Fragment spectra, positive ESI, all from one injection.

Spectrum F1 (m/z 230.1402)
30-100% at m/z 42.0343 [C2H4N+], 44.0503 [C2H6N+], 45.0340 [C2H5O+], 69.0703 [C5H9+], 86.0965 [C5H12N+], 97.0285 [C5H5O2+], 98.0961 [C6H12N+], 128.1080, 230.1395 [C11H20NO4+ (precursor)].
5-30% at m/z 43.0185 [C2H3O+], 43.0544 [C3H7+], 55.0177 [C3H3O+], 56.0495 [C3H6N+], 57.0335 [C3H5O+], 61.0287 [C2H5O2+], 70.0655 [C4H8N+], 71.0697, 71.0861 [C5H11+], 72.0447 [C3H6NO+], 73.0283 [C3H5O2+], 83.0495 [C5H7O+], 84.0448 [C4H6NO+], 85.0287 [C4H5O2+], 127.0370, 143.0887, 156.1002, 184.1323 [C10H18NO2+], 212.1248.
The ion is C11H20NO4+. (p = 0.99).

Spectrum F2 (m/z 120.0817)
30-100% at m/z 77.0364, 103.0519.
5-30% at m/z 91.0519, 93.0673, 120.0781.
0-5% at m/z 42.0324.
Not annotated.

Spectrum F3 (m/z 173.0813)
30-100% at m/z 85.0288 [C4H5O2+].
5-30% at m/z 57.0343 [C3H5O+], 69.9572, 72.9370, 86.0979, 96.9599, 99.9833, 110.0578.
0-5% at m/z 55.9343, 56.9648, 124.9596, 126.9670, 145.0321.
C8H13O4+; most likely C8H12O4 as [M+H]+. No structure assigned. (p = 0.90).

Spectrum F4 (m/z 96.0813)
30-100% at m/z 41.0389 [C3H5+], 55.0549 [C4H7+], 77.0387, 79.0544 [C6H7+], 81.0574, 96.0799 [C6H10N+ (precursor)].
5-30% at m/z 42.0341 [C2H4N+], 51.0227 [C4H3+], 53.0382 [C4H5+], 54.0343 [C3H4N+], 56.0497 [C3H6N+], 67.0535 [C5H7+], 68.0496 [C4H6N+], 69.0701 [C5H9+], 80.0503 [C5H6N+], 94.0656.
0-5% at m/z 54.9465.
The ion is C6H10N+. (p = 0.99).

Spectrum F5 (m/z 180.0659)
30-100% at m/z 77.0386 [C6H5+], 105.0334 [C7H5O+].
5-30% at m/z 124.0502.
0-5% at m/z 96.0552.
The ion is C9H10NO3+. Class: Benzene and substituted derivatives. (p = 1.00).

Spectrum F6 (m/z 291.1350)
30-100% at m/z 273.1231 [C15H17N2O3+].
5-30% at m/z 215.1128, 227.1169 [C14H15N2O+], 245.1273 [C14H17N2O2+], 255.1177, 291.1318 [C15H19N2O4+ (precursor)].
0-5% at m/z 70.0659, 111.9692, 143.9225, 199.1209, 214.1123, 230.8885, 248.0616.
C15H19N2O4+; most likely C15H18N2O4 as [M+H]+. No structure assigned. (p = 0.91).

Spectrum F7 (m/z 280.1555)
30-100% at m/z 85.0290 [C4H5O2+].
5-30% at m/z 58.0657 [C3H8N+], 60.0811 [C3H10N+], 70.0643 [C4H8N+], 84.0811 [C5H10N+], 86.0320, 86.0961 [C5H12N+], 91.0535 [C7H7+], 121.0853 [C5H13O3+], 138.0921 [C8H12NO+], 144.1010 [C7H14NO2+], 183.1507, 206.1540 [C13H20NO+], 221.0816, 280.1542 [C15H22NO4+ (precursor)].
0-5% at m/z 57.0325, 67.0546, 120.0799 [C8H10N+], 191.9954, 206.0767, 225.0037, 262.1569, 271.7390.
The ion is C15H22NO4+. Class: Fatty Acyls. (p = 1.00).
Chance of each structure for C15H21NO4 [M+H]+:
- Phenylacetyl-carnitine, C[N+](C)(C)CC(CC(=O)[O-])OC(=O)Cc1ccccc1 30%
- not listed 70%

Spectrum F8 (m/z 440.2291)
30-100% at m/z 58.0656 [C3H8N+], 422.2177 [C22H32NO7+], 440.2269 [C22H34NO8+ (precursor)].
5-30% at m/z 246.1855 [C16H24NO+].
0-5% at m/z 133.0645, 201.1277 [C14H17O+], 264.1960 [C16H26NO2+].
The ion is C22H34NO8+. Class: Organooxygen compounds. (p = 0.99).

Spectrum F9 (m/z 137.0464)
30-100% at m/z 94.0395 [C4H4N3+], 110.0350 [C4H4N3O+], 119.0346 [C5H3N4+], 137.0449 [C5H5N4O+ (precursor)].
5-30% at m/z 51.0235, 53.0388, 55.0292 [C2H3N2+], 60.9866, 62.9895, 67.9454, 78.9825, 80.9437, 81.9372, 82.0381, 92.0232, 107.0607, 122.0368.
0-5% at m/z 41.0389 [C3H5+], 53.0117, 65.0378, 68.0492, 81.0691, 91.0523, 92.0494, 108.0688, 118.9223, 121.0208, 128.8719.
C5H5N4O+; most likely C5H4N4O as [M+H]+. No structure assigned. (p = 0.93).
Chance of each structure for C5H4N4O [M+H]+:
- Hypoxanthine, Oc1ncnc2nc[nH]c12 28%
- Allopurinol, Oc1ncnc2n[nH]cc12 13%
- 1,8-dihydropurin-6-one, O=c1[nH]cnc2c1=NCN=2 7%
- not listed 52%

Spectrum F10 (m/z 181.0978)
30-100% at m/z 70.0657 [C4H8N+], 84.0439 [C4H6NO+], 125.0701 [C6H9N2O+], 181.0975 [C9H13N2O2+ (precursor)].
5-30% at m/z 42.0351, 43.0541 [C3H7+], 82.0656 [C5H8N+], 83.0124 [C4H3O2+], 96.0540, 108.9689, 120.9530, 122.9357, 122.9680, 124.0522 [C7H8O2+•], 153.1019 [C8H13N2O+], 153.9064.
0-5% at m/z 65.0376 [C5H5+], 68.0500 [C4H6N+], 72.9342, 79.0526, 98.0605 [C5H8NO+], 137.0840.
The ion is C9H13N2O2+. (p = 1.00).

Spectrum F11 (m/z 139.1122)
30-100% at m/z 69.0340 [C4H5O+].
5-30% at m/z 41.0394, 43.0181, 43.0547, 55.0550 [C4H7+], 57.0709, 77.0383 [C6H5+], 83.0489 [C5H7O+], 93.0703 [C7H9+], 97.0652 [C6H9O+], 105.0711, 139.1118 [C9H15O+ (precursor)].
0-5% at m/z 45.0341, 59.0488, 79.0543 [C6H7+], 82.9371, 91.0541 [C7H7+], 96.9360, 97.1011, 121.1015 [C9H13+].
Level 3: C9H14O | [M+H]+ | Isophorone or isomer | CC1=CC(=O)CC(C)(C)C1. Belongs to Organic oxygen compounds / Organooxygen compounds. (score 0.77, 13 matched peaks).

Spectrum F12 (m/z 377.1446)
30-100% at m/z 243.0872 [C12H11N4O2+], 377.1460 [C17H21N4O6+ (precursor)].
5-30% at m/z 57.0342 [C3H5O+], 81.0337 [C5H5O+], 99.0445 [C5H7O2+], 359.1355 [C17H19N4O5+].
0-5% at m/z 43.0545, 45.0343, 59.0513, 71.0129 [C3H3O2+], 73.0292 [C3H5O2+], 75.0450 [C3H7O2+], 87.0448, 110.0718, 117.0545 [C5H9O3+], 242.0934, 351.8049.
Tentative: Riboflavin (C17H20N4O6, [M+H]+), Cc1cc2nc3c(=O)[nH]c(=O)nc-3n(CC(O)C(O)C(O)CO)c2cc1C, or a close isomer. Belongs to Organoheterocyclic compounds > Pteridines and derivatives. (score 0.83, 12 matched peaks).

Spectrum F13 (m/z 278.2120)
30-100% at m/z 58.0654 [C3H8N+ dimethyliminium].
5-30% at m/z 69.0702 [C5H9+], 121.0650 [C8H9O+], 147.0787, 173.0940, 215.1431.
0-5% at m/z 135.0791.
C17H27NO2, seen as [M+H]+. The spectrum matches Venlafaxine, C1CCCCC1(O)C(CN(C)C)c1ccc(OC)cc1 (MSI level 2). Belongs to Benzenoids / Phenol ethers. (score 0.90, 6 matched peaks).

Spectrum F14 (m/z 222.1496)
30-100% at m/z 55.0545 [C4H7+], 84.9585, 105.0697 [C8H9+], 119.0859 [C9H11+], 159.1167 [C12H15+], 163.0750 [C10H11O2+].
5-30% at m/z 51.9388, 55.9332, 58.0658 [C3H8N+], 68.9638, 91.0552, 106.0693, 107.0477, 115.0576, 121.0513 [C7H7NO+•], 125.0717, 131.8656, 137.0627, 146.0251, 146.9896, 162.9099, 164.9469, 176.1409, 176.8560, 176.9819, 177.8938, 186.9674.
0-5% at m/z 190.9760.
The ion is C13H20NO2+. (p = 0.99).

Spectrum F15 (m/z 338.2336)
30-100% at m/z 60.0808 [C3H10N+], 85.0287 [C4H5O2+], 135.1166 [C10H15+], 338.2324 [C19H32NO4+ (precursor)].
5-30% at m/z 69.0695 [C5H9+], 79.0541 [C6H7+], 81.0703 [C6H9+], 83.0497 [C5H7O+], 93.0694 [C7H9+], 95.0853 [C7H11+], 107.0851 [C8H11+], 117.0692 [C9H9+], 119.0852 [C9H11+], 131.0851 [C10H11+], 135.0826, 149.1322 [C11H17+], 159.1163 [C12H15+], 177.1265 [C12H17O+].
0-5% at m/z 55.0561, 57.0328, 67.0547 [C5H7+], 71.0481, 133.1015, 157.0500 [C7H9O4+], 242.8973, 279.8905.
The ion is C19H32NO4+. (p = 1.00).

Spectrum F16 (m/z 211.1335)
30-100% at m/z 151.1113 [C10H15O+].
5-30% at m/z 43.0195, 55.0178 [C3H3O+], 57.0341 [C3H5O+], 81.0695 [C6H9+], 95.0858 [C7H11+].
0-5% at m/z 43.0537 [C3H7+], 56.9636, 67.0548, 79.0542 [C6H7+], 82.9573, 95.0489 [C6H7O+], 99.0455, 109.0651 [C7H9O+], 109.1032, 111.1149, 119.0484, 123.0788, 123.1139, 125.0919, 137.1319, 165.1289.
The ion is C12H19O3+. (p = 1.00).

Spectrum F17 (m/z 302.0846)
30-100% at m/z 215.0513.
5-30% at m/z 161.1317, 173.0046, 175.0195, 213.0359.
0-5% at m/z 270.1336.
No annotation.

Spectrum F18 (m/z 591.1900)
30-100% at m/z 279.0669, 485.1980, 529.1857 [C22H23F2N10O4+], 573.1776 [C23H23F2N10O6+].
5-30% at m/z 281.0466, 323.0580, 441.2041, 467.1843, 486.1989, 487.1743, 511.1732, 530.1893, 531.1664 [C21H21F2N10O5+], 555.1640 [C23H21F2N10O5+], 574.1814, 591.1863 [C23H25F2N10O7+ (precursor)].
0-5% at m/z 193.1210, 263.0704, 280.0645, 307.0602, 324.0613, 439.1859, 443.1898, 483.1723, 513.1534, 532.1673, 545.1811 [C22H23F2N10O5+], 547.1940.
Ion C23H25F2N10O7+; neutral C23H24F2N10O7, RDBE 16; structure open.

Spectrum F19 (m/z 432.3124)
30-100% at m/z 119.0857 [C9H11+], 339.2675 [C24H35O+], 414.2988 [C26H40NO3+].
5-30% at m/z 76.0393 [C2H6NO2+], 135.0795 [C9H11O+], 149.1318 [C11H17+], 158.0820, 201.1632 [C15H21+], 215.1778, 229.1563, 229.1951 [C17H25+], 257.1877, 321.2571 [C24H33+], 415.3000.
0-5% at m/z 67.0521, 81.0684, 85.0638, 109.1008 [C8H13+], 147.1167 [C11H15+], 161.1307, 172.0966 [C8H14NO3+], 213.1625 [C16H21+], 217.1927, 227.1821, 241.1940 [C18H25+], 252.1573, 265.1954, 320.2267.
The ion is C26H42NO4+. Class: Steroids and steroid derivatives. (p = 1.00).

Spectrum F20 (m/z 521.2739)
30-100% at m/z 345.2396 [C20H34NaO3+].
5-30% at m/z 346.2428, 521.2716 [C26H42NaO9+ (precursor)].
C26H42NaO9+; most likely C26H42O9 as [M+Na]+. No structure assigned. (p = 0.97).

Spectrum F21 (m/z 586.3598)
30-100% at m/z 357.2792 [C24H37O2+].
5-30% at m/z 81.0699 [C6H9+], 161.1316 [C12H17+], 221.1513, 339.2701, 358.2820.
0-5% at m/z 70.0650, 177.0370.
C30H52NO10+; most likely C30H48O10 as [M+NH4]+. No structure assigned. Class: Steroids and steroid derivatives. (p = 0.94).
Chance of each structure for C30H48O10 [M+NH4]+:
- CC(CCC(=O)O)C1CCC2C3C(O)CC4CC(OC5OC(C(=O)O)C(O)C(O)C5O)CCC4(C)C3CCC12C 14%
- chenodeoxycholoyl-24-O-(beta-glucuronate), CC(CCC(=O)OC1OC(C(=O)O)C(O)C(O)C1O)C1CCC2C3C(O)CC4CC(O)CCC4(C)C3CCC12C 11%
- hyodeoxycholate 6-O-(beta-glucuronate), CC(CCC(=O)O)C1CCC2C3CC(OC4OC(C(=O)O)C(O)C(O)C4O)C4CC(O)CCC4(C)C3CCC12C 6%
- deoxycholic acid 3-glucuronide, CC(CCC(=O)O)C1CCC2C3CCC4CC(OC5OC(C(=O)O)C(O)C(O)C5O)CCC4(C)C3CC(O)C12C 5%
- not listed 64%

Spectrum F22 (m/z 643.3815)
30-100% at m/z 414.2991 [C26H40NO3+], 432.3089 [C26H42NO4+].
5-30% at m/z 415.3022, 433.3100, 450.3179.
0-5% at m/z 76.0402, 175.1462, 201.1628, 339.2702, 590.3295 [C32H48NO9+].
C32H55N2O11+; most likely C32H51NO11 as [M+NH4]+. No structure assigned. Class: Steroids and steroid derivatives. (p = 0.93).
Chance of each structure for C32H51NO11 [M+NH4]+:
- Glycochenodeoxycholic acid 3-glucuronide, CC(CCC(=O)NCC(=O)O)C1CCC2C3C(O)CC4CC(OC5OC(C(=O)O)C(O)C(O)C5O)CCC4(C)C3CCC12C 50%
- CC(CCC(=O)NCC(=O)O)C1CCC2C3CCC4CC(OC5OC(C(=O)O)C(O)C(O)C5O)CCC4(C)C3CC(O)C12C (in silico) 3%
- not listed 47%

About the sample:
Organism: Homo sapiens
Mass spectrometer: 6545 Q-TOF LC/MS
Run details: dose: 10 uL injection
Project: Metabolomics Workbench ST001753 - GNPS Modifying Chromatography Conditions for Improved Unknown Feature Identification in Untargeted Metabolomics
Keywords: GNPS
